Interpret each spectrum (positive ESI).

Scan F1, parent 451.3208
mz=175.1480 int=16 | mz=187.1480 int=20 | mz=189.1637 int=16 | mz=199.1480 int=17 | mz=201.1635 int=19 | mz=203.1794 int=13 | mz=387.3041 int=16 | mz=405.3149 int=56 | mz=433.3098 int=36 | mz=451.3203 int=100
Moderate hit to Dysolenticin B, CC(C)=CC1C=C(C2CCC3(C)C4=CCC5C(C)(C)C(=O)CCC5(C)C4CCC23C)C(=O)O1; C30H42O3 as [M+H]+. The formula is firmer than the structure. RT 314 s.
Peaks:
- 175.1480: C13H19+
- 187.1480: C14H19+
- 189.1637: C14H21+
- 199.1480: C15H19+
- 201.1635: C15H21+
- 203.1794: C15H23+
- 387.3041: C29H39+ (CH2O2 + H2O lost)
- 405.3149: C29H41O+ (CH2O2 lost)
- 433.3098: C30H41O2+ (H2O lost)
- 451.3203: C30H43O3+ precursor

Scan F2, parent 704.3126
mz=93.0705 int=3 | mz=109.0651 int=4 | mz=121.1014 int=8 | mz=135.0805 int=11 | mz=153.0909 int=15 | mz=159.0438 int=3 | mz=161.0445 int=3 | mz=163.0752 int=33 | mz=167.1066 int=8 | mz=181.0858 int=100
Ion C32H50NO16+, likely [M+NH4]+ of C32H46O16; structure open. RT 315 s.
Peaks:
- 121.1014: C9H13+
- 135.0805: C9H11O+
- 153.0909: C9H13O2+
- 163.0752: C10H11O2+
- 167.1066: C10H15O2+
- 181.0858: C10H13O3+

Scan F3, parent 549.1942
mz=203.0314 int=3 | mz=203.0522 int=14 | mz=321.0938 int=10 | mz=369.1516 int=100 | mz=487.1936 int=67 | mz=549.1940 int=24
Ion C25H34NaO12+, likely [M+Na]+ of C25H34O12; structure open. RT 315 s.
Peaks:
- 203.0522: C6H12NaO6+
- 321.0938: C14H18NaO7+
- 369.1516: C16H26NaO8+
- 487.1936: C24H32NaO9+ (CH2O3 lost)
- 549.1940: C25H34NaO12+ precursor

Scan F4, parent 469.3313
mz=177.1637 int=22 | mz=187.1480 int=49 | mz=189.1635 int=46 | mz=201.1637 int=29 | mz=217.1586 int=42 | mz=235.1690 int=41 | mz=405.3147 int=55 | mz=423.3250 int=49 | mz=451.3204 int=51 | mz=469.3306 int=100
The ion is C30H45O4+. Class: Prenol lipids. RT 315 s.
Peaks:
- 177.1637: C13H21+
- 187.1480: C14H19+
- 189.1635: C14H21+
- 201.1637: C15H21+
- 217.1586: C15H21O+
- 235.1690: C15H23O2+
- 405.3147: C29H41O+ (CH2O2 + H2O lost)
- 423.3250: C29H43O2+ (CH2O2 lost)
- 451.3204: C30H43O3+ (H2O lost)
- 469.3306: C30H45O4+ precursor

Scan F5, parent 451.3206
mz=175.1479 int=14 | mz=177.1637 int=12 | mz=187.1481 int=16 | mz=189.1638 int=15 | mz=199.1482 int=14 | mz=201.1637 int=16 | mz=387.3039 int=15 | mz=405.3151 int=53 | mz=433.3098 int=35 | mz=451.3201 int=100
[M+H]+ of Dysolenticin B (C30H42O3); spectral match. CC(C)=CC1C=C(C2CCC3(C)C4=CCC5C(C)(C)C(=O)CCC5(C)C4CCC23C)C(=O)O1 No standard was run, so an isomer is possible. Possibly an in-source product of F4. RT 315 s.
Peaks:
- 175.1479: C13H19+
- 177.1637: C13H21+
- 187.1481: C14H19+
- 189.1638: C14H21+
- 199.1482: C15H19+
- 201.1637: C15H21+
- 387.3039: C29H39+ (CH2O2 + H2O lost)
- 405.3151: C29H41O+ (CH2O2 lost)
- 433.3098: C30H41O2+ (H2O lost)
- 451.3201: C30H43O3+ precursor

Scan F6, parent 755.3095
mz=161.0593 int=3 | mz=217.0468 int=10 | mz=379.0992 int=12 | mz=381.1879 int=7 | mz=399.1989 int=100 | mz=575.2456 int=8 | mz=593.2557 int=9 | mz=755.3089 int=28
Unknown. RT 316 s.

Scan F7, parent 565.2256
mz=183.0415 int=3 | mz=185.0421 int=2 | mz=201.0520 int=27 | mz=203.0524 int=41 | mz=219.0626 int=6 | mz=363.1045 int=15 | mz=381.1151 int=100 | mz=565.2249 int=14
Ion C26H38NaO12+, likely [M+Na]+ of C26H38O12; structure open. RT 318 s.
Peaks:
- 201.0520: C10H10NaO3+
- 203.0524: C6H12NaO6+
- 219.0626: C10H12NaO4+
- 363.1045: C16H20NaO8+
- 381.1151: C16H22NaO9+
- 565.2249: C26H38NaO12+ precursor

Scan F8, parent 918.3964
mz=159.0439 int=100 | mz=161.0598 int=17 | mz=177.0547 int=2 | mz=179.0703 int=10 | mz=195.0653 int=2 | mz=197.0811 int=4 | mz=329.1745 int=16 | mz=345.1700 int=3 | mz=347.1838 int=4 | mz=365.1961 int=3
Ion C42H64NO21+, likely [M+NH4]+ of C42H60O21; structure open. RT 318 s.
Peaks:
- 159.0439: C10H7O2+
- 161.0598: C10H9O2+
- 179.0703: C10H11O3+
- 197.0811: C10H13O4+
- 329.1745: C20H25O4+

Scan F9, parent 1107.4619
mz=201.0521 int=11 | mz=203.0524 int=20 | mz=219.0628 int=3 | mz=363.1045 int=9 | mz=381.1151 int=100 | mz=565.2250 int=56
The ion is C52H76NaO24+. RT 318 s.
Peaks:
- 201.0521: C10H10NaO3+
- 203.0524: C6H12NaO6+
- 363.1045: C16H20NaO8+
- 381.1151: C16H22NaO9+

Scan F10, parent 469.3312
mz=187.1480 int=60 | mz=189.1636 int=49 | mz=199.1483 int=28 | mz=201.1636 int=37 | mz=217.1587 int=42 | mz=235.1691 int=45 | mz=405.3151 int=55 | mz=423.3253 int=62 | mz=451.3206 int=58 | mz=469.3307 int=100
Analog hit: Dysolenticin B | CC(C)=CC1C=C(C2CCC3(C)C4=CCC5C(C)(C)C(=O)CCC5(C)C4CCC23C)C(=O)O1 | [M+H]+ | delta +18.0106 | +H2O. Ion formula C30H45O4+. The link is tentative. RT 318 s.
Peaks:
- 187.1480: C14H19+
- 189.1636: C14H21+
- 199.1483: C15H19+
- 201.1636: C15H21+
- 217.1587: C15H21O+
- 235.1691: C15H23O2+
- 405.3151: C29H41O+ (CH2O2 + H2O lost)
- 423.3253: C29H43O2+ (CH2O2 lost)
- 451.3206: C30H43O3+ (H2O lost)
- 469.3307: C30H45O4+ precursor

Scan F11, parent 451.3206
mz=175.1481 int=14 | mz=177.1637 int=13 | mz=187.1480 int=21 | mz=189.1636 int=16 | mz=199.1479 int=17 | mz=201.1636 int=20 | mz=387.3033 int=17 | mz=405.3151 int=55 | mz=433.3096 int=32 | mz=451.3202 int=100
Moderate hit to Dysolenticin B, CC(C)=CC1C=C(C2CCC3(C)C4=CCC5C(C)(C)C(=O)CCC5(C)C4CCC23C)C(=O)O1; C30H42O3 as [M+H]+. The formula is firmer than the structure. Co-elutes with F10, which gives this ion as a fragment: possibly formed in the source. RT 319 s.
Peaks:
- 175.1481: C13H19+
- 177.1637: C13H21+
- 187.1480: C14H19+
- 189.1636: C14H21+
- 199.1479: C15H19+
- 201.1636: C15H21+
- 387.3033: C29H39+ (CH2O2 + H2O lost)
- 405.3151: C29H41O+ (CH2O2 lost)
- 433.3096: C30H41O2+ (H2O lost)
- 451.3202: C30H43O3+ precursor

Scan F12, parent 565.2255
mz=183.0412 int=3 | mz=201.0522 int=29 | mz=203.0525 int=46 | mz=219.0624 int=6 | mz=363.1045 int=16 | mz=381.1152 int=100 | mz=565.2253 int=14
Ion C26H38NaO12+, likely [M+Na]+ of C26H38O12; structure open. Class: Prenol lipids. RT 319 s.
Peaks:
- 201.0522: C10H10NaO3+
- 203.0525: C6H12NaO6+
- 219.0624: C10H12NaO4+
- 363.1045: C16H20NaO8+
- 381.1152: C16H22NaO9+
- 565.2253: C26H38NaO12+ precursor

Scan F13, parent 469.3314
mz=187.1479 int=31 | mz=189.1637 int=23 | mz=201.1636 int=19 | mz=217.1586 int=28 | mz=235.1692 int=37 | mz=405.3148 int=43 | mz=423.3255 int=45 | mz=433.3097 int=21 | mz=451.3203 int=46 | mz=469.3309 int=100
The ion is C30H45O4+. RT 319 s.
Peaks:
- 187.1479: C14H19+
- 189.1637: C14H21+
- 201.1636: C15H21+
- 217.1586: C15H21O+
- 235.1692: C15H23O2+
- 405.3148: C29H41O+ (CH2O2 + H2O lost)
- 423.3255: C29H43O2+ (CH2O2 lost)
- 433.3097: C30H41O2+ (2 H2O lost)
- 451.3203: C30H43O3+ (H2O lost)
- 469.3309: C30H45O4+ precursor

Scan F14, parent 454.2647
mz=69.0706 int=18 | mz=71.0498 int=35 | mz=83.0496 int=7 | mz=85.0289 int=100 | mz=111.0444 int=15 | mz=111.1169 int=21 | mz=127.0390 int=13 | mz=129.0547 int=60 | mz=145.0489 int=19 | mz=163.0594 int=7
Ion C20H40NO10+, likely [M+NH4]+ of C20H36O10; structure open. Class: Fatty Acyls. RT 320 s.
Peaks:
- 69.0706: C5H9+
- 71.0498: C4H7O+
- 83.0496: C5H7O+
- 85.0289: C4H5O2+
- 111.0444: C6H7O2+
- 111.1169: C8H15+
- 127.0390: C6H7O3+
- 129.0547: C6H9O3+
- 145.0489: C6H9O4+
- 163.0594: C6H11O5+
Chance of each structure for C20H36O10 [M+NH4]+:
- C=CC(CCCCC)OC1OC(COC2OC(C)C(O)C(O)C2O)C(O)C(O)C1O 0.10
- not listed 0.90

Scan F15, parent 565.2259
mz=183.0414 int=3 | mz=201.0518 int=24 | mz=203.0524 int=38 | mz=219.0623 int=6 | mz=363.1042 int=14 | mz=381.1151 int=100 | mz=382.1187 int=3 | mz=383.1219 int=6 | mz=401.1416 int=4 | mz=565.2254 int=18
Ion C26H38NaO12+, likely [M+Na]+ of C26H38O12; structure open. RT 321 s.
Peaks:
- 201.0518: C10H10NaO3+
- 203.0524: C6H12NaO6+
- 219.0623: C10H12NaO4+
- 363.1042: C16H20NaO8+
- 381.1151: C16H22NaO9+
- 401.1416: C16H26NaO10+
- 565.2254: C26H38NaO12+ precursor

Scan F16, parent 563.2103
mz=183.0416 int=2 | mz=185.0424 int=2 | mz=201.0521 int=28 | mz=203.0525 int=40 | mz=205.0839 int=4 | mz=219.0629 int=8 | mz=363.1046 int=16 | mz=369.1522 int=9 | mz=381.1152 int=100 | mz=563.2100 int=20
Ion C26H36NaO12+, likely [M+Na]+ of C26H36O12; structure open. RT 321 s.
Peaks:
- 201.0521: C10H10NaO3+
- 203.0525: C6H12NaO6+
- 219.0629: C10H12NaO4+
- 363.1046: C16H20NaO8+
- 369.1522: C16H26NaO8+
- 381.1152: C16H22NaO9+
- 563.2100: C26H36NaO12+ precursor

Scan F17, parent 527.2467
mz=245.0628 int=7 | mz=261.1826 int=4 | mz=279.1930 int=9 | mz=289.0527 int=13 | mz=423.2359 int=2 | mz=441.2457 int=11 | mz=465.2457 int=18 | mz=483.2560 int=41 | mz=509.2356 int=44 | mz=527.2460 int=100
Ion C24H40NaO11+, likely [M+Na]+ of C24H40O11; structure open. RT 322 s.
Peaks:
- 245.0628: C8H14NaO7+
- 261.1826: C15H26NaO2+
- 279.1930: C15H28NaO3+
- 289.0527: C9H14NaO9+
- 423.2359: C21H36NaO7+
- 441.2457: C21H38NaO8+ (C3H2O3 lost)
- 465.2457: C23H38NaO8+ (CH2O3 lost)
- 483.2560: C23H40NaO9+ (CO2 lost)
- 509.2356: C24H38NaO10+ (H2O lost)
- 527.2460: C24H40NaO11+ precursor

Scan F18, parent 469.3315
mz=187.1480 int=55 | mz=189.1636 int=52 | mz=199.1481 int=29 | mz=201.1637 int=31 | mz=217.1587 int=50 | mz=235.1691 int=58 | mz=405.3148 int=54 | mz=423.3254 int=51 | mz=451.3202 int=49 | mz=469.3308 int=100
The ion is C30H45O4+. RT 322 s.
Peaks:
- 187.1480: C14H19+
- 189.1636: C14H21+
- 199.1481: C15H19+
- 201.1637: C15H21+
- 217.1587: C15H21O+
- 235.1691: C15H23O2+
- 405.3148: C29H41O+ (CH2O2 + H2O lost)
- 423.3254: C29H43O2+ (CH2O2 lost)
- 451.3202: C30H43O3+ (H2O lost)
- 469.3308: C30H45O4+ precursor

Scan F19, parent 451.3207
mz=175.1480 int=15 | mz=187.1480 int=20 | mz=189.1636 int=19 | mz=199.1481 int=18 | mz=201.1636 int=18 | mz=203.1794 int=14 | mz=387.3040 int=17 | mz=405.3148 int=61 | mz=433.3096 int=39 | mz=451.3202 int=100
C30H42O3, [M+H]+: Dysolenticin B or an isomer (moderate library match). CC(C)=CC1C=C(C2CCC3(C)C4=CCC5C(C)(C)C(=O)CCC5(C)C4CCC23C)C(=O)O1 Co-elutes with F13, which gives this ion as a fragment: possibly formed in the source. RT 322 s.
Peaks:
- 175.1480: C13H19+
- 187.1480: C14H19+
- 189.1636: C14H21+
- 199.1481: C15H19+
- 201.1636: C15H21+
- 203.1794: C15H23+
- 387.3040: C29H39+ (CH2O2 + H2O lost)
- 405.3148: C29H41O+ (CH2O2 lost)
- 433.3096: C30H41O2+ (H2O lost)
- 451.3202: C30H43O3+ precursor

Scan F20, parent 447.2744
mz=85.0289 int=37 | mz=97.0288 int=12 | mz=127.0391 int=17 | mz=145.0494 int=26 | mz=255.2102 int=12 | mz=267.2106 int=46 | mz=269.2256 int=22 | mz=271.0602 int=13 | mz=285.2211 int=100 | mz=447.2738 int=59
The ion is C26H39O6+. RT 322 s.
Peaks:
- 85.0289: C4H5O2+
- 97.0288: C5H5O2+
- 127.0391: C6H7O3+
- 145.0494: C6H9O4+
- 255.2102: C19H27+
- 267.2106: C20H27+
- 269.2256: C20H29+
- 285.2211: C20H29O+
- 447.2738: C26H39O6+ precursor

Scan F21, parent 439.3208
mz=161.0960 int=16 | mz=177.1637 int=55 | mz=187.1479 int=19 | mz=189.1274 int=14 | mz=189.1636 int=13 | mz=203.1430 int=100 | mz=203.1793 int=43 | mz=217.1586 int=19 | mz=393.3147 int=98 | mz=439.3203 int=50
The ion is C29H43O3+. RT 323 s.
Peaks:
- 161.0960: C11H13O+
- 177.1637: C13H21+
- 187.1479: C14H19+
- 189.1274: C13H17O+
- 189.1636: C14H21+
- 203.1430: C14H19O+
- 203.1793: C15H23+
- 217.1586: C15H21O+
- 393.3147: C28H41O+ (CH2O2 lost)
- 439.3203: C29H43O3+ precursor

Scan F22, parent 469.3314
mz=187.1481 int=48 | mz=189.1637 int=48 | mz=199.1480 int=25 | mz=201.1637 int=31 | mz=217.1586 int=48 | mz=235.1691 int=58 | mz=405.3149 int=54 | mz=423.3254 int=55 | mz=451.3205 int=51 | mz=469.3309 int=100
The ion is C30H45O4+. RT 323 s.
Peaks:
- 187.1481: C14H19+
- 189.1637: C14H21+
- 199.1480: C15H19+
- 201.1637: C15H21+
- 217.1586: C15H21O+
- 235.1691: C15H23O2+
- 405.3149: C29H41O+ (CH2O2 + H2O lost)
- 423.3254: C29H43O2+ (CH2O2 lost)
- 451.3205: C30H43O3+ (H2O lost)
- 469.3309: C30H45O4+ precursor

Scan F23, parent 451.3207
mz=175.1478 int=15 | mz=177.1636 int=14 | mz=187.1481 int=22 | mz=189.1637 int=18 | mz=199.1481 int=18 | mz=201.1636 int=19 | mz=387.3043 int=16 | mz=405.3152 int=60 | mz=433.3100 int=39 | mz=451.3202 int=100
The ion is C30H43O3+. Class: Prenol lipids. RT 323 s.
Peaks:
- 175.1478: C13H19+
- 177.1636: C13H21+
- 187.1481: C14H19+
- 189.1637: C14H21+
- 199.1481: C15H19+
- 201.1636: C15H21+
- 387.3043: C29H39+ (CH2O2 + H2O lost)
- 405.3152: C29H41O+ (CH2O2 lost)
- 433.3100: C30H41O2+ (H2O lost)
- 451.3202: C30H43O3+ precursor

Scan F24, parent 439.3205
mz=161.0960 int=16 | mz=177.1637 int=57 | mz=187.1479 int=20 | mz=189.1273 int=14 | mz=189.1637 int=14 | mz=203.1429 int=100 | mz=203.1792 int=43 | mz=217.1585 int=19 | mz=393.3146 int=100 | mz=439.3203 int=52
The ion is C29H43O3+. RT 324 s.
Peaks:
- 161.0960: C11H13O+
- 177.1637: C13H21+
- 187.1479: C14H19+
- 189.1273: C13H17O+
- 189.1637: C14H21+
- 203.1429: C14H19O+
- 203.1792: C15H23+
- 217.1585: C15H21O+
- 393.3146: C28H41O+ (CH2O2 lost)
- 439.3203: C29H43O3+ precursor

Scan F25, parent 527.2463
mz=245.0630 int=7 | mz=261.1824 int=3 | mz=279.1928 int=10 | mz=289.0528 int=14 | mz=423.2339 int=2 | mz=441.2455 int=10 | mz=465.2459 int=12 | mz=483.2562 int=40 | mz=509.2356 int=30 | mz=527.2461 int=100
Ion C24H40NaO11+, likely [M+Na]+ of C24H40O11; structure open. RT 324 s.
Peaks:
- 245.0630: C8H14NaO7+
- 261.1824: C15H26NaO2+
- 279.1928: C15H28NaO3+
- 289.0528: C9H14NaO9+
- 423.2339: C21H36NaO7+
- 441.2455: C21H38NaO8+ (C3H2O3 lost)
- 465.2459: C23H38NaO8+ (CH2O3 lost)
- 483.2562: C23H40NaO9+ (CO2 lost)
- 509.2356: C24H38NaO10+ (H2O lost)
- 527.2461: C24H40NaO11+ precursor

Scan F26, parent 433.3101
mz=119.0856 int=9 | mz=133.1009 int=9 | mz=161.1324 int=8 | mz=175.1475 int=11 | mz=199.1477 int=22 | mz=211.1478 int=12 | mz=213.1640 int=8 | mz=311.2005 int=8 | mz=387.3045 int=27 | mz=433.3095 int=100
The ion is C30H41O2+. RT 324 s.
Peaks:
- 119.0856: C9H11+
- 133.1009: C10H13+
- 161.1324: C12H17+
- 175.1475: C13H19+
- 199.1477: C15H19+
- 211.1478: C16H19+
- 213.1640: C16H21+
- 311.2005: C21H27O2+
- 387.3045: C29H39+ (CH2O2 lost)
- 433.3095: C30H41O2+ precursor

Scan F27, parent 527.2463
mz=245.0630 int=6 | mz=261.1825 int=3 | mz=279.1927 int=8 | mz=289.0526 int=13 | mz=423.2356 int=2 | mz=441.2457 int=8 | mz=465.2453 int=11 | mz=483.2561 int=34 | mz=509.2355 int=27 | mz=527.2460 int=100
Ion C24H40NaO11+, likely [M+Na]+ of C24H40O11; structure open. RT 325 s.
Peaks:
- 245.0630: C8H14NaO7+
- 261.1825: C15H26NaO2+
- 279.1927: C15H28NaO3+
- 289.0526: C9H14NaO9+
- 423.2356: C21H36NaO7+
- 441.2457: C21H38NaO8+ (C3H2O3 lost)
- 465.2453: C23H38NaO8+ (CH2O3 lost)
- 483.2561: C23H40NaO9+ (CO2 lost)
- 509.2355: C24H38NaO10+ (H2O lost)
- 527.2460: C24H40NaO11+ precursor

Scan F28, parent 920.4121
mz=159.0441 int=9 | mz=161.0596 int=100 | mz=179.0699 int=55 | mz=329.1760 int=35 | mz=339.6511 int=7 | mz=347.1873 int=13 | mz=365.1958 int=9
Ion C42H66NO21+, likely [M+NH4]+ of C42H62O21; structure open. RT 325 s.
Peaks:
- 159.0441: C10H7O2+
- 161.0596: C10H9O2+
- 179.0699: C10H11O3+
- 329.1760: C20H25O4+
- 347.1873: C20H27O5+
- 365.1958: C20H29O6+

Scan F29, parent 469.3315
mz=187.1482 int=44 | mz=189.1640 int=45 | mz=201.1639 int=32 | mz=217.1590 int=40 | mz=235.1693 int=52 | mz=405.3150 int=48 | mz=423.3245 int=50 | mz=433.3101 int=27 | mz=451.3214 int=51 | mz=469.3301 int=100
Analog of Dysolenticin B (CC(C)=CC1C=C(C2CCC3(C)C4=CCC5C(C)(C)C(=O)CCC5(C)C4CCC23C)C(=O)O1); mass difference +18.0106, +H2O. That gives C30H45O4+. The formula is firmer than the structure. RT 325 s.
Peaks:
- 187.1482: C14H19+
- 189.1640: C14H21+
- 201.1639: C15H21+
- 217.1590: C15H21O+
- 235.1693: C15H23O2+
- 405.3150: C29H41O+ (CH2O2 + H2O lost)
- 423.3245: C29H43O2+ (CH2O2 lost)
- 433.3101: C30H41O2+ (2 H2O lost)
- 451.3214: C30H43O3+ (H2O lost)
- 469.3301: C30H45O4+ precursor

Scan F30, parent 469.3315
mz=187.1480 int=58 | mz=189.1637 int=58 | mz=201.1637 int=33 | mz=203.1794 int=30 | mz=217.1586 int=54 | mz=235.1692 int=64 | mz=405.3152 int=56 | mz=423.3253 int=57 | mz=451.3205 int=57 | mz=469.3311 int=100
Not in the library, but it fragments like Dysolenticin B (CC(C)=CC1C=C(C2CCC3(C)C4=CCC5C(C)(C)C(=O)CCC5(C)C4CCC23C)C(=O)O1) offset by +18.0106 = +H2O. That gives C30H45O4+. The link is tentative. RT 327 s.
Peaks:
- 187.1480: C14H19+
- 189.1637: C14H21+
- 201.1637: C15H21+
- 203.1794: C15H23+
- 217.1586: C15H21O+
- 235.1692: C15H23O2+
- 405.3152: C29H41O+ (CH2O2 + H2O lost)
- 423.3253: C29H43O2+ (CH2O2 lost)
- 451.3205: C30H43O3+ (H2O lost)
- 469.3311: C30H45O4+ precursor

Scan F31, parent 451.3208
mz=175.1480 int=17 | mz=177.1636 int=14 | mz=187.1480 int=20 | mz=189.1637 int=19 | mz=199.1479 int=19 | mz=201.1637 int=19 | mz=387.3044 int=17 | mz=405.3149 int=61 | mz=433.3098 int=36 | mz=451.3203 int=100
[M+H]+ of C30H42O3. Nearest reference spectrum Dysolenticin B, CC(C)=CC1C=C(C2CCC3(C)C4=CCC5C(C)(C)C(=O)CCC5(C)C4CCC23C)C(=O)O1; the fit is partial, so an isomer is as likely. Co-elutes with F29, which gives this ion as a fragment: possibly formed in the source. RT 327 s.
Peaks:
- 175.1480: C13H19+
- 177.1636: C13H21+
- 187.1480: C14H19+
- 189.1637: C14H21+
- 199.1479: C15H19+
- 201.1637: C15H21+
- 387.3044: C29H39+ (CH2O2 + H2O lost)
- 405.3149: C29H41O+ (CH2O2 lost)
- 433.3098: C30H41O2+ (H2O lost)
- 451.3203: C30H43O3+ precursor

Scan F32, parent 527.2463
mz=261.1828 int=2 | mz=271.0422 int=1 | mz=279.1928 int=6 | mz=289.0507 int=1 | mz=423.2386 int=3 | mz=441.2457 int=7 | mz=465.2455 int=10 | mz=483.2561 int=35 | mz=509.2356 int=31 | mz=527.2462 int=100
Ion C24H40NaO11+, likely [M+Na]+ of C24H40O11; structure open. RT 328 s.
Peaks:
- 261.1828: C15H26NaO2+
- 279.1928: C15H28NaO3+
- 423.2386: C23H35O7+
- 441.2457: C21H38NaO8+ (C3H2O3 lost)
- 465.2455: C23H38NaO8+ (CH2O3 lost)
- 483.2561: C23H40NaO9+ (CO2 lost)
- 509.2356: C24H38NaO10+ (H2O lost)
- 527.2462: C24H40NaO11+ precursor

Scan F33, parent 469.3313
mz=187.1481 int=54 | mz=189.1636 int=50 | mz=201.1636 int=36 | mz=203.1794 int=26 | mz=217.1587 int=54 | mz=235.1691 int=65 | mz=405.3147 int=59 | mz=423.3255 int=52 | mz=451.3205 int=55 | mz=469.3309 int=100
The ion is C30H45O4+. RT 328 s.
Peaks:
- 187.1481: C14H19+
- 189.1636: C14H21+
- 201.1636: C15H21+
- 203.1794: C15H23+
- 217.1587: C15H21O+
- 235.1691: C15H23O2+
- 405.3147: C29H41O+ (CH2O2 + H2O lost)
- 423.3255: C29H43O2+ (CH2O2 lost)
- 451.3205: C30H43O3+ (H2O lost)
- 469.3309: C30H45O4+ precursor

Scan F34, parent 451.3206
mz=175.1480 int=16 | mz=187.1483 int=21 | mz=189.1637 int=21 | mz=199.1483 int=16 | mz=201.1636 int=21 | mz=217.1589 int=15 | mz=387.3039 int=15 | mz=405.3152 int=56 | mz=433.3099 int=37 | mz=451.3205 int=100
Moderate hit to Dysolenticin B, CC(C)=CC1C=C(C2CCC3(C)C4=CCC5C(C)(C)C(=O)CCC5(C)C4CCC23C)C(=O)O1; C30H42O3 as [M+H]+. The formula is firmer than the structure. Possibly an in-source product of F29. RT 328 s.
Peaks:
- 175.1480: C13H19+
- 187.1483: C14H19+
- 189.1637: C14H21+
- 199.1483: C15H19+
- 201.1636: C15H21+
- 217.1589: C15H21O+
- 387.3039: C29H39+ (CH2O2 + H2O lost)
- 405.3152: C29H41O+ (CH2O2 lost)
- 433.3099: C30H41O2+ (H2O lost)
- 451.3205: C30H43O3+ precursor

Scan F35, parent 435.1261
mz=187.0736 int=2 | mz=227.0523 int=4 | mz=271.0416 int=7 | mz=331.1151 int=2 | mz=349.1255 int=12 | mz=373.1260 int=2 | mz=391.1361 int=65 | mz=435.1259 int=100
Ion C19H24NaO10+, likely [M+Na]+ of C19H24O10; structure open. RT 328 s.
Peaks:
- 227.0523: C8H12NaO6+
- 271.0416: C9H12NaO8+
- 349.1255: C16H22NaO7+ (C3H2O3 lost)
- 391.1361: C18H24NaO8+ (CO2 lost)
- 435.1259: C19H24NaO10+ precursor
Chance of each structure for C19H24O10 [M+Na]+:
- C=CCc1ccc(OC2OC(COC(=O)CC(=O)O)C(O)C(O)C2O)c(OC)c1 0.45
- not listed 0.55

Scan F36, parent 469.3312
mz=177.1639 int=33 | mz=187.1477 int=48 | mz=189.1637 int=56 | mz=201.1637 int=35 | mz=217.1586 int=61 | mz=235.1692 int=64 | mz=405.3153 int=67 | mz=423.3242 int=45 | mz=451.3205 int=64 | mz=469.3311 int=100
The ion is C30H45O4+. RT 329 s.
Peaks:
- 177.1639: C13H21+
- 187.1477: C14H19+
- 189.1637: C14H21+
- 201.1637: C15H21+
- 217.1586: C15H21O+
- 235.1692: C15H23O2+
- 405.3153: C29H41O+ (CH2O2 + H2O lost)
- 423.3242: C29H43O2+ (CH2O2 lost)
- 451.3205: C30H43O3+ (H2O lost)
- 469.3311: C30H45O4+ precursor

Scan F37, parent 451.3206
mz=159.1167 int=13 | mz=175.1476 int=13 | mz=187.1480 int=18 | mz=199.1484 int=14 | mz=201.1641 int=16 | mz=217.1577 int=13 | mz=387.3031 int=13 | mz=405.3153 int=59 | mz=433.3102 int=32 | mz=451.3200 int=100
C30H42O3, [M+H]+: Dysolenticin B or an isomer (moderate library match). CC(C)=CC1C=C(C2CCC3(C)C4=CCC5C(C)(C)C(=O)CCC5(C)C4CCC23C)C(=O)O1 May be an in-source fragment of F33. RT 329 s.
Peaks:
- 159.1167: C12H15+
- 175.1476: C13H19+
- 187.1480: C14H19+
- 199.1484: C15H19+
- 201.1641: C15H21+
- 387.3031: C29H39+ (CH2O2 + H2O lost)
- 405.3153: C29H41O+ (CH2O2 lost)
- 433.3102: C30H41O2+ (H2O lost)
- 451.3200: C30H43O3+ precursor

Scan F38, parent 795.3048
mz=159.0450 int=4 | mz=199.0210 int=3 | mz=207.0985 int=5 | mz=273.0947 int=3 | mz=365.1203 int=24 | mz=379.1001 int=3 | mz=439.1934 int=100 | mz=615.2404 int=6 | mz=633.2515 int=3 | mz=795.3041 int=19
Ion C36H52NaO18+, likely [M+Na]+ of C36H52O18; structure open. RT 330 s.
Peaks:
- 207.0985: C10H16NaO3+
- 365.1203: C16H22NaO8+
- 439.1934: C20H32NaO9+
- 615.2404: C30H40NaO12+
- 795.3041: C36H52NaO18+ precursor

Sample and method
Species: Rotheca myricoides
MS platform: Orbitrap Fusion
Sample: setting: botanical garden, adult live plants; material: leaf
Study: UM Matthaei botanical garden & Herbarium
